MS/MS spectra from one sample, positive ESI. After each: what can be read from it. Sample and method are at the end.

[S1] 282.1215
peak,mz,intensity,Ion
1,150.0792,100,C6H8N5+
2,151.0631,56,C6H7N4O+
3,153.0676,10,
4,152.0594,10,
5,110.0716,6,C5H8N3+
6,130.0513,5,C5H8NO3+
7,121.0648,3,
8,100.0766,3,
9,110.0357,3,
10,170.0946,3,
11,107.0495,3,
12,153.0447,2,
13,146.0837,2,
14,133.0515,2,
15,86.0604,2,
16,225.1279,2,
17,169.0385,2,
18,166.1000,2,
What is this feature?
Composition C11H16N5O4+; not identified further. tR 23 s.

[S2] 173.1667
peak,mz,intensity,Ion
1,86.0978,100,C5H12N+ loss of C4H9NO
2,114.0927,24,C6H12NO+ loss of C3H9N
3,156.0658,24,
4,132.0455,24,
5,100.0763,20,C5H10NO+ loss of C4H11N
6,156.1412,7,
7,130.0675,7,
8,87.1021,5,
9,72.0823,5,C4H10N+
10,96.0180,5,
11,88.0764,4,C4H10NO+ loss of C5H11N
12,104.0491,4,
Which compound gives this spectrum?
Likely formula C9H20N2O ([M+H]+, ion C9H21N2O+). tR 28 s.

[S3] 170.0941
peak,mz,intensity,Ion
1,124.0880,100,C6H10N3+ loss of CH2O2
2,96.0688,67,
3,95.0603,30,C5H7N2+ loss of C2H5NO2
4,83.0615,26,C4H7N2+ loss of C3H5NO2
5,97.0760,18,C5H9N2+ loss of C2H3NO2
6,109.0765,17,C6H9N2+ loss of CH3NO2
7,81.0450,16,C4H5N2+ loss of C3H7NO2
8,125.0731,8,C6H9N2O+ loss of CH3NO
9,137.0429,7,
10,170.0939,5,C7H12N3O2+ precursor
11,119.0291,5,
12,125.0915,4,
13,101.0204,4,
14,107.0615,3,C6H7N2+ loss of CH5NO2
15,82.0544,3,
16,153.0681,3,
17,68.0487,2,C4H6N+
18,93.0465,2,C5H5N2+ loss of C2H7NO2
Annotation?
1-Methyl-L-histidine, C7H11N3O2, [M+H]+, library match (level 2). SMILES O=C(O)C(N)Cc1cn(C)cn1 The spectrum does not separate it from alpha-Methylhistidine (CC(N)(Cc1c[nH]cn1)C(=O)O). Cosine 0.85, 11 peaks. tR 14 s.

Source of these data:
Species: Homo sapiens
MS platform: impact
Preparation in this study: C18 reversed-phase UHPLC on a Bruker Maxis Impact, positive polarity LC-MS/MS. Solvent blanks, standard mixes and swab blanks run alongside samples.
Run details: clinical group: type 1 diabetes; method: C18 RP-UHPLC, positive mode, Bruker Maxis Impact; material: Urine
Project: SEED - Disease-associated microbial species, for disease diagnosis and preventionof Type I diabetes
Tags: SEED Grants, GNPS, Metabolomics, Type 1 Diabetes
